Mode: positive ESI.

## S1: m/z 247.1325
151.075 = 1000 <C9H11O2+ (C6H8O lost)>
203.107 = 396 <C13H15O2+ (C2H4O lost)>
229.122 = 390 <C15H17O2+ (H2O lost)>
247.133 = 320 <C15H19O3+ (precursor)>
171.064 = 208
205.122 = 72 <C13H17O2+ (C2H2O lost)>
191.107 = 66 <C12H15O2+ (C3H4O lost)>
170.060 = 61
81.070 = 55 <C6H9+>
201.127 = 51 <C14H17O+ (CH2O2 lost)>
What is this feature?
Ion formula C15H19O3+; adduct and structure open. Class: Benzopyrans. Estimated probability 1.00. RT 208 s.

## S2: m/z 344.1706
96.044 = 1000 <C5H6NO+>
81.070 = 455 <C6H9+>
85.028 = 400 <C4H5O2+>
123.117 = 400 <C9H15+>
97.028 = 284 <C5H5O2+>
130.050 = 170 <C5H8NO3+>
67.055 = 160 <C5H7+>
169.122 = 135 <C10H17O2+>
88.039 = 130 <C3H6NO2+>
201.149 = 122 <C11H21O3+>
What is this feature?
Tentative composition C16H26NO7+. Estimated probability 0.77. RT 208 s.

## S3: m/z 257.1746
95.085 = 1000 <C7H11+>
221.154 = 926 <C14H21O2+ (2 H2O lost)>
81.070 = 909 <C6H9+>
161.133 = 757 <C12H17+ (C2H8O4 lost)>
113.096 = 681
119.085 = 590 <C9H11+>
123.080 = 564 <C8H11O+>
141.091 = 543 <C8H13O2+>
175.148 = 509 <C13H19+ (CH6O4 lost)>
203.143 = 489 <C14H19O+ (3 H2O lost)>
Best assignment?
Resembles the [M+H-H2O]+ spectrum of FA 18:2;O3 (m/z 311.2217); the precursor differs by -C4H6. That gives C14H25O4+. The link is tentative. RT 209 s.

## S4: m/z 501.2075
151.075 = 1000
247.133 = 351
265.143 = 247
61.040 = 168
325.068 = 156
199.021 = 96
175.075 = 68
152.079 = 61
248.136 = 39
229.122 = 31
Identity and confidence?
Unassigned. RT 209 s.

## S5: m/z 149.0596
149.060 = 1000 <C9H9O2+ (precursor)>
93.070 = 478 <C7H9+ (C2O2 lost)>
91.054 = 258 <C7H7+ (C2H2O2 lost)>
121.065 = 249 <C8H9O+ (CO lost)>
103.054 = 138 <C8H7+ (CH2O2 lost)>
95.049 = 126 <C6H7O+ (C3H2O lost)>
105.033 = 120 <C7H5O+ (C2H4O lost)>
107.086 = 109
79.054 = 102 <C6H7+ (C3H2O2 lost)>
55.018 = 75 <C3H3O+ (C6H6O lost)>
Annotation?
Ion formula C9H9O2+; adduct and structure open. Estimated probability 0.99. RT 211 s.

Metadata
Organism or sample type: Homo sapiens
MS platform: Q Exactive
Method: C18 RP-UHPLC, positive mode, Q Exactive
Material: urine
Study: IIN - Seed Urine Data
